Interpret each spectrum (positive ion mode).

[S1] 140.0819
140.082[999] <precursor>
56.050[177] <C3H6N+ loss of C3H4N2O>
116.972[134]
57.935[25]
58.029[18] <C2H4NO+ loss of C4H6N2>
98.097[13]
98.060[13] <C5H8NO+ loss of CH2N2>
99.055[13] <C4H7N2O+ loss of C2H3N>
98.961[8]
112.051[8] <C4H6N3O+ loss of C2H4>
-> Ion C6H10N3O+, likely [M+H]+ of C6H9N3O; structure open. Estimated probability 0.94. RT 703 s.
Ranked candidates for C6H9N3O [M+H]+: 2-methoxy-4,6-dimethyl-1,3,5-triazine, COc1nc(C)nc(C)n1 0.34; 4,5,6-trimethyl-1,3,5-triazin-2-one, Cc1nc(=O)nc(C)n1C 0.04; other 0.62

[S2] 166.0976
166.098[999] <precursor>
149.071[390] <C8H9N2O+ loss of NH3>
84.045[376] <C4H6NO+ loss of C4H6N2>
124.087[265] <C6H10N3+ loss of C2H2O>
148.087[99] <C8H10N3+ loss of H2O>
125.071[95] <C6H9N2O+ loss of C2H3N>
125.082[92]
83.061[72] <C4H7N2+ loss of C4H5NO>
126.055[59]
108.045[38] <C6H6NO+ loss of C2H6N2>
82.065[32] <C5H8N+ loss of C3H4N2O>
126.066[31] <C5H8N3O+ loss of C3H4>
123.092[27] <C7H11N2+ loss of HNCO>
115.964[19]
107.061[19] <C6H7N2+ loss of C2H5NO>
124.051[17] <C5H6N3O+ loss of C3H6>
142.967[17]
139.086[16] <C7H11N2O+ loss of HCN>
150.075[14]
80.050[13]
97.076[13]
123.066[12]
121.076[11]
139.062[9]
85.048[6]
133.975[6]
123.081[5]
125.035[5]
-> Composition C8H12N3O+; not identified further. Estimated probability 1.00. RT 703 s.

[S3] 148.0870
148.087[999] <precursor>
107.061[53] <C6H7N2+ loss of C2H3N>
121.076[51] <C7H9N2+ loss of HCN>
80.050[42] <C5H6N+ loss of C3H4N2>
108.068[33] <C6H8N2+•>
108.056[23] <C5H6N3+ loss of C3H4>
108.044[15]
120.056[13] <C6H6N3+ loss of C2H4>
66.034[12] <C4H4N+ loss of C4H6N2>
94.065[8] <C6H8N+ loss of C2H2N2>
106.065[6] <C7H8N+ loss of CH2N2>
120.081[6]
131.060[6] <C8H7N2+ loss of NH3>
125.071[5]
138.066[5]
-> Composition C8H10N3+; not identified further. Estimated probability 1.00. RT 703 s.

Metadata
Source: Homo sapiens
Acquired on: Q Exactive
Sample: material: saliva; time: 16:00 h; extract: 80% methanol
Study: SEED - Saliva Dataset
Keywords: saliva, human, SEED
